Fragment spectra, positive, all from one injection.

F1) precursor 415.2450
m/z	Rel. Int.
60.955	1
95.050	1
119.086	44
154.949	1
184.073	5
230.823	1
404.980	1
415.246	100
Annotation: Composition C23H36NaO5+; not identified further. This ion alone may not settle the call. (p = 0.97). It comes off at 348 s.
Assigned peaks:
  m/z 119.086 C9H11+
  m/z 184.073 C9H12O4+•
  m/z 415.246 precursor

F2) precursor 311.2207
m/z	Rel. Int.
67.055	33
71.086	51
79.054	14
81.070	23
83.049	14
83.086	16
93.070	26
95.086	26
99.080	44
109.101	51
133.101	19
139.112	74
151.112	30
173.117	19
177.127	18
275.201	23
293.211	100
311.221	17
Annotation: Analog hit: FA 18:3;O | [M+H]+ | delta +15.9949 | +O. 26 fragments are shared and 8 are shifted. So [M+H]+ of C18H30O4. Treat the relationship as a lead only. It comes off at 281 s.
Assigned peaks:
  m/z 67.055 C5H7+
  m/z 71.086 C5H11+
  m/z 79.054 C6H7+
  m/z 81.070 C6H9+
  m/z 83.049 C5H7O+
  m/z 83.086 C6H11+
  m/z 93.070 C7H9+
  m/z 95.086 C7H11+
  m/z 99.080 C6H11O+
  m/z 109.101 C8H13+
  m/z 133.101 C10H13+
  m/z 139.112 C9H15O+
  m/z 151.112 C10H15O+
  m/z 177.127 C12H17O+
  m/z 293.211 C18H29O3+
  m/z 311.221 precursor

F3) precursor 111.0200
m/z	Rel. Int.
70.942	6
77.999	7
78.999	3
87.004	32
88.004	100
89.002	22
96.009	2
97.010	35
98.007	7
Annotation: No annotation. It comes off at 379 s.

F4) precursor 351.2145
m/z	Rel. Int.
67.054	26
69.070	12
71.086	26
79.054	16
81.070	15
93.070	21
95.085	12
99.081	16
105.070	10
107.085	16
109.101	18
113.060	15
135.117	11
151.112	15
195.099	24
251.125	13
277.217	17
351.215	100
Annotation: Ion C18H32NaO5+, likely [M+Na]+ of C18H32O5; structure open. (p = 0.94). It comes off at 303 s.
Assigned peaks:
  m/z 67.054 C5H7+
  m/z 69.070 C5H9+
  m/z 71.086 C5H11+
  m/z 79.054 C6H7+
  m/z 81.070 C6H9+
  m/z 93.070 C7H9+
  m/z 95.085 C7H11+
  m/z 99.081 C6H11O+
  m/z 105.070 C8H9+
  m/z 107.085 C8H11+
  m/z 109.101 C8H13+
  m/z 113.060 C6H9O2+
  m/z 135.117 C10H15+
  m/z 151.112 C10H15O+
  m/z 195.099 C9H16NaO3+
  m/z 251.125 C12H20NaO4+
  m/z 277.217 C18H29O2+
  m/z 351.215 precursor

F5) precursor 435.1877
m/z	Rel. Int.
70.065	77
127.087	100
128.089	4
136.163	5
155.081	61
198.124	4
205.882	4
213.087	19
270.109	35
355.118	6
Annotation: Ion C20H27N4O7+, likely [M+H]+ of C20H26N4O7; structure open. Class: Polypeptides. (p = 0.97). It comes off at 135 s.
Assigned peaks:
  m/z 70.065 C4H8N+
  m/z 127.087 C6H11N2O+
  m/z 155.081 C7H11N2O2+
  m/z 198.124 C9H16N3O2+
  m/z 213.087 C9H13N2O4+
  m/z 270.109 C11H16N3O5+
Possible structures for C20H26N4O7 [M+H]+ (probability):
  NCC(=O)N1CCCC1C(=O)NC(CC(=O)O)C(=O)NC(Cc1ccccc1)C(=O)O (in silico), p=0.23
  none of these, p=0.77

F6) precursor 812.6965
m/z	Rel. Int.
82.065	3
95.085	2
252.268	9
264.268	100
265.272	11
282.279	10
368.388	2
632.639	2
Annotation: [M+H]+ of HexCer 18:1;O2/24:0, C48H93NO8 (rule-based lipid annotation). It comes off at 610 s.
Assigned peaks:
  m/z 252.268 C17H34N+
  m/z 264.268 C18H34N+
  m/z 282.279 C18H36NO+

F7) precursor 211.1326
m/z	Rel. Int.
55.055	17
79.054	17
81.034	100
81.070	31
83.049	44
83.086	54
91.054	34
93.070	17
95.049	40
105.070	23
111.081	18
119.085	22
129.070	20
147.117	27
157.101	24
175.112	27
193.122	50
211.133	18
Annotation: Level 3: related to the [M+H-H2O]+ ion of Dodecanedioic acid, O=C(O)CCCCCCCCCCC(=O)O, with -H2 (-2.0157 Da). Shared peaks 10, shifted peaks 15. That gives C12H19O3+. Treat the relationship as a lead only. It comes off at 280 s.
Assigned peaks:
  m/z 55.055 C4H7+
  m/z 79.054 C6H7+
  m/z 81.034 C5H5O+
  m/z 81.070 C6H9+
  m/z 83.049 C5H7O+
  m/z 83.086 C6H11+
  m/z 91.054 C7H7+
  m/z 93.070 C7H9+
  m/z 95.049 C6H7O+
  m/z 105.070 C8H9+
  m/z 111.081 C7H11O+
  m/z 119.085 C9H11+
  m/z 129.070 C10H9+
  m/z 147.117 C11H15+
  m/z 157.101 C12H13+
  m/z 211.133 precursor

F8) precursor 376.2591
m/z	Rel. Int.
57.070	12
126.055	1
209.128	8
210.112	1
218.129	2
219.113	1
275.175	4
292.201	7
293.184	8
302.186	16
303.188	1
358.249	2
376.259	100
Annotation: Composition C21H34N3O3+; not identified further. (p = 0.93). It comes off at 320 s.
Assigned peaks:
  m/z 57.070 C4H9+
  m/z 126.055 C6H8NO2+
  m/z 209.128 C11H17N2O2+
  m/z 210.112 C11H16NO3+
  m/z 218.129 C12H16N3O+
  m/z 219.113 C12H15N2O2+
  m/z 275.175 C16H23N2O2+
  m/z 292.201 C16H26N3O2+
  m/z 302.186 C17H24N3O2+
  m/z 358.249 C21H32N3O2+
  m/z 376.259 precursor

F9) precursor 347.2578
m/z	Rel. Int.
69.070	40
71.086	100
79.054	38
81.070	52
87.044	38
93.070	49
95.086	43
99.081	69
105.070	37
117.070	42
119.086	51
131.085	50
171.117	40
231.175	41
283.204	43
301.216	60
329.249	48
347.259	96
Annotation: Composition C22H35O3+; not identified further. (p = 0.99). It comes off at 424 s.
Assigned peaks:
  m/z 69.070 C5H9+
  m/z 71.086 C5H11+
  m/z 79.054 C6H7+
  m/z 81.070 C6H9+
  m/z 87.044 C4H7O2+
  m/z 93.070 C7H9+
  m/z 95.086 C7H11+
  m/z 99.081 C6H11O+
  m/z 105.070 C8H9+
  m/z 117.070 C9H9+
  m/z 119.086 C9H11+
  m/z 131.085 C10H11+
  m/z 171.117 C13H15+
  m/z 231.175 C16H23O+
  m/z 301.216 C20H29O2+
  m/z 329.249 C22H33O2+
  m/z 347.259 precursor

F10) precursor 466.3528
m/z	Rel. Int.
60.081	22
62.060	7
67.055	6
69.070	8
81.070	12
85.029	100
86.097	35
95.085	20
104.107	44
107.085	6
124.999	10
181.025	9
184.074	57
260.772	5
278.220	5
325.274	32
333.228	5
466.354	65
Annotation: [M+H]+ of CAR 20:3;O, C27H47NO5 (rule-based lipid annotation). The places of the oxygens and of any double bond are not determined. It comes off at 365 s.
Assigned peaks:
  m/z 60.081 C3H10N+
  m/z 62.060 C2H8NO+
  m/z 67.055 C5H7+
  m/z 69.070 C5H9+
  m/z 81.070 C6H9+
  m/z 85.029 C4H5O2+
  m/z 86.097 C5H12N+
  m/z 95.085 C7H11+
  m/z 104.107 C5H14NO+
  m/z 107.085 C8H11+
  m/z 184.074 C9H12O4+•
  m/z 325.274 C20H37O3+
  m/z 466.354 precursor

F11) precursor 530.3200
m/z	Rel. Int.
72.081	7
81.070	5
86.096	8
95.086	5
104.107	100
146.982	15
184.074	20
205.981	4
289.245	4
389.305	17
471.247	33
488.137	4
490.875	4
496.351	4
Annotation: Composition C25H50NNaO7P+; not identified further. (p = 1.00). It comes off at 366 s.
Assigned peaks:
  m/z 72.081 C4H10N+
  m/z 81.070 C6H9+
  m/z 86.096 C5H12N+
  m/z 95.086 C7H11+
  m/z 104.107 C5H14NO+
  m/z 146.982 C2H5NaO4P+
  m/z 471.247 C22H41NaO7P+

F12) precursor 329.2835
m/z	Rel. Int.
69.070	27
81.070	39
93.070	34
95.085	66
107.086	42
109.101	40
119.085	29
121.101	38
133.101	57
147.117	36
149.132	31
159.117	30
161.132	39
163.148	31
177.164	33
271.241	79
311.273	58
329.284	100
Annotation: Composition C23H37O+; not identified further. (p = 0.99). It comes off at 490 s.
Assigned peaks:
  m/z 69.070 C5H9+
  m/z 81.070 C6H9+
  m/z 93.070 C7H9+
  m/z 95.085 C7H11+
  m/z 107.086 C8H11+
  m/z 109.101 C8H13+
  m/z 119.085 C9H11+
  m/z 121.101 C9H13+
  m/z 133.101 C10H13+
  m/z 147.117 C11H15+
  m/z 149.132 C11H17+
  m/z 159.117 C12H15+
  m/z 161.132 C12H17+
  m/z 163.148 C12H19+
  m/z 177.164 C13H21+
  m/z 271.241 C20H31+
  m/z 311.273 C23H35+
  m/z 329.284 precursor

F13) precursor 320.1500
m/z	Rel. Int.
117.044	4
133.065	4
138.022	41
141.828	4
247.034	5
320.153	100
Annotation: No confident match or formula. It comes off at 158 s.

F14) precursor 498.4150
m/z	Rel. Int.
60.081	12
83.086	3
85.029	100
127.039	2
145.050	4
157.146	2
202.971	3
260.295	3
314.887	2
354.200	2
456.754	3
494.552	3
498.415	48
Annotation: Level 3: CAR 22:1;O | C29H55NO5 | [M+H]+. It comes off at 444 s.
Assigned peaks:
  m/z 60.081 C3H10N+
  m/z 85.029 C4H5O2+
  m/z 498.415 precursor

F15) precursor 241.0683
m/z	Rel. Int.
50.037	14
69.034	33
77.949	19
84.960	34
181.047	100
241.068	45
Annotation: Ion C9H14NaO6+, likely [M+Na]+ of C9H14O6; structure open. (p = 0.92). It comes off at 98 s.
Assigned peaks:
  m/z 69.034 C4H5O+
  m/z 181.047 C7H10NaO4+
  m/z 241.068 precursor
Possible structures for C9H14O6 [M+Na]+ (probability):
  triacetin, CC(=O)OCC(COC(C)=O)OC(C)=O, p=0.10
  COC1OCC(OC(C)=O)C1OC(C)=O (in silico), p=0.05
  [(3S,4S,5R)-4-acetyloxy-5-hydroxyoxan-3-yl] acetate, CC(=O)OC1COCC(O)C1OC(C)=O, p=0.04
  CC(=O)OC1CC(OC(C)=O)C(CO)O1, p=0.04
  [4-acetyloxy-5-(hydroxymethyl)oxolan-3-yl] acetate, CC(=O)OC1COC(CO)C1OC(C)=O, p=0.03
  none of these, p=0.74

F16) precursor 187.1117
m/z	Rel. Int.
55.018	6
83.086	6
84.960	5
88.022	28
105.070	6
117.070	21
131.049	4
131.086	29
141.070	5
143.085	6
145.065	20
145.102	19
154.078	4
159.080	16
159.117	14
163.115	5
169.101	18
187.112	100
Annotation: Composition C13H15O+; not identified further. (p = 0.99). It comes off at 242 s.
Assigned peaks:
  m/z 55.018 C3H3O+
  m/z 83.086 C6H11+
  m/z 105.070 C8H9+
  m/z 117.070 C9H9+
  m/z 131.049 C9H7O+
  m/z 131.086 C10H11+
  m/z 141.070 C11H9+
  m/z 143.085 C11H11+
  m/z 145.065 C10H9O+
  m/z 145.102 C11H13+
  m/z 154.078 C12H10+•
  m/z 159.080 C11H11O+
  m/z 159.117 C12H15+
  m/z 169.101 C13H13+
  m/z 187.112 precursor

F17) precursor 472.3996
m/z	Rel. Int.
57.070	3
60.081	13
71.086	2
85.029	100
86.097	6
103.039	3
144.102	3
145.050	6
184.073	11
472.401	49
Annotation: Lipid: CAR 20:0;O (C27H53NO5, [M+H]+). It comes off at 437 s.
Assigned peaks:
  m/z 60.081 C3H10N+
  m/z 85.029 C4H5O2+
  m/z 86.097 C5H12N+
  m/z 145.050 C6H9O4+
  m/z 184.073 C9H12O4+•
  m/z 472.401 precursor

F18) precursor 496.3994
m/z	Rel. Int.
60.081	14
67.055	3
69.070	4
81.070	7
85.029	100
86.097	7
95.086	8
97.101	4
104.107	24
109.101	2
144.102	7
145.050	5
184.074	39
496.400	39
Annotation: [M+H]+ of CAR 22:2;O, C29H53NO5 (rule-based lipid annotation). It comes off at 416 s.
Assigned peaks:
  m/z 60.081 C3H10N+
  m/z 69.070 C5H9+
  m/z 81.070 C6H9+
  m/z 85.029 C4H5O2+
  m/z 86.097 C5H12N+
  m/z 95.086 C7H11+
  m/z 104.107 C5H14NO+
  m/z 144.102 C7H14NO2+
  m/z 145.050 C6H9O4+
  m/z 184.074 C9H12O4+•
  m/z 496.400 precursor

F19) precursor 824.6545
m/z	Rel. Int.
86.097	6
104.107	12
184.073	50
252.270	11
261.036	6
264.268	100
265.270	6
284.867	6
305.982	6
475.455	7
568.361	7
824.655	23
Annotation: Level 3: PC O-40:4 | C48H90NO7P | [M+H]+. It comes off at 549 s.
Assigned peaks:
  m/z 86.097 C5H12N+
  m/z 104.107 C5H14NO+
  m/z 184.073 C5H15NO4P+
  m/z 252.270 C17H34N+
  m/z 264.268 C18H34N+
  m/z 824.655 precursor

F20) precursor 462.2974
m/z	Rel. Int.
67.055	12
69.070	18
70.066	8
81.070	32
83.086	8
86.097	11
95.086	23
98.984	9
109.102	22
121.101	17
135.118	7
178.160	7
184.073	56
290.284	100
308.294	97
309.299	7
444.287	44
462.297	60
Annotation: Composition C23H45NO6P+; not identified further. (p = 0.95). It comes off at 369 s.
Assigned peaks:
  m/z 67.055 C5H7+
  m/z 69.070 C5H9+
  m/z 70.066 C4H8N+
  m/z 81.070 C6H9+
  m/z 83.086 C6H11+
  m/z 86.097 C5H12N+
  m/z 95.086 C7H11+
  m/z 98.984 H4O4P+
  m/z 109.102 C8H13+
  m/z 121.101 C9H13+
  m/z 135.118 C10H15+
  m/z 184.073 C5H15NO4P+
  m/z 290.284 C20H36N+
  m/z 308.294 C20H38NO+
  m/z 444.287 C23H43NO5P+
  m/z 462.297 precursor

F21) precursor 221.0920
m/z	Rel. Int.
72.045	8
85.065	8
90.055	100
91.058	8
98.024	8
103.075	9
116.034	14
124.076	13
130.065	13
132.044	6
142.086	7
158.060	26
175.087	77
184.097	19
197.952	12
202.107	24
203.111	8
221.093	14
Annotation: Best ion formula, uncertain: C11H13N2O3+. (p = 0.69). It comes off at 30 s.
Assigned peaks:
  m/z 72.045 C3H6NO+
  m/z 85.065 C5H9O+
  m/z 90.055 C3H8NO2+
  m/z 98.024 C4H4NO2+
  m/z 116.034 C4H6NO3+
  m/z 124.076 C7H10NO+
  m/z 130.065 C9H8N+
  m/z 132.044 C8H6NO+
  m/z 158.060 C10H8NO+
  m/z 175.087 C10H11N2O+
  m/z 221.093 precursor
Possible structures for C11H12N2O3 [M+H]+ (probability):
  Oxindolylalanine, NC(CC1C(=O)Nc2ccccc21)C(=O)O, p=0.15
  none of these, p=0.85

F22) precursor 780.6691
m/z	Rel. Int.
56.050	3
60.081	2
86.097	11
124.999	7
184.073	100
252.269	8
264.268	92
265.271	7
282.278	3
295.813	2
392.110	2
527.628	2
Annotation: No annotation. It comes off at 544 s.

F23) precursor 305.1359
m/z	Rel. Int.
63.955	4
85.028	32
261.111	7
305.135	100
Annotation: Composition C15H22NaO5+; not identified further. (p = 0.96). It comes off at 132 s.
Assigned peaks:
  m/z 85.028 C4H5O2+
  m/z 261.111 C13H18NaO4+
  m/z 305.135 precursor

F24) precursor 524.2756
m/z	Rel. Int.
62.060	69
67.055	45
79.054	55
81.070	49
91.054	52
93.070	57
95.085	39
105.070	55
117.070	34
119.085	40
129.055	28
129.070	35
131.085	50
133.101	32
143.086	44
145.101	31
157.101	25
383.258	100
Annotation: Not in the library, but it fragments like LPE 22:6 offset by -2.0157 = -H2. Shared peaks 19, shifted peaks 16. Likely C27H42NO7P, observed as [M+H]+. The scaffold is a hypothesis. It comes off at 297 s.
Assigned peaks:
  m/z 91.054 C7H7+
  m/z 93.070 C7H9+
  m/z 95.085 C7H11+
  m/z 105.070 C8H9+
  m/z 117.070 C9H9+
  m/z 119.085 C9H11+
  m/z 129.055 C6H9O3+
  m/z 129.070 C10H9+
  m/z 131.085 C10H11+
  m/z 133.101 C10H13+
  m/z 143.086 C11H11+
  m/z 145.101 C11H13+
  m/z 157.101 C12H13+
  m/z 383.258 C25H35O3+

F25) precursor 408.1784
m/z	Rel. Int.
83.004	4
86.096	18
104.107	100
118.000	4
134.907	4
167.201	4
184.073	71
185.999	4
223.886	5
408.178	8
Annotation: Ion C17H23FN7O4+; neutral C17H22FN7O4, RDBE 10; structure open. It comes off at 126 s.
Assigned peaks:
  m/z 86.096 C5H12N+
  m/z 104.107 C5H14NO+
  m/z 408.178 precursor

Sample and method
Organism: Mus musculus
MS platform: Q Exactive
Preparation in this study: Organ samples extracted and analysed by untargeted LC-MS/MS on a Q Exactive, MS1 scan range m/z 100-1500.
Sex: female
Data set: ABX 3D Mouse Plates 22-28
Tags: 3DMouse
MassIVE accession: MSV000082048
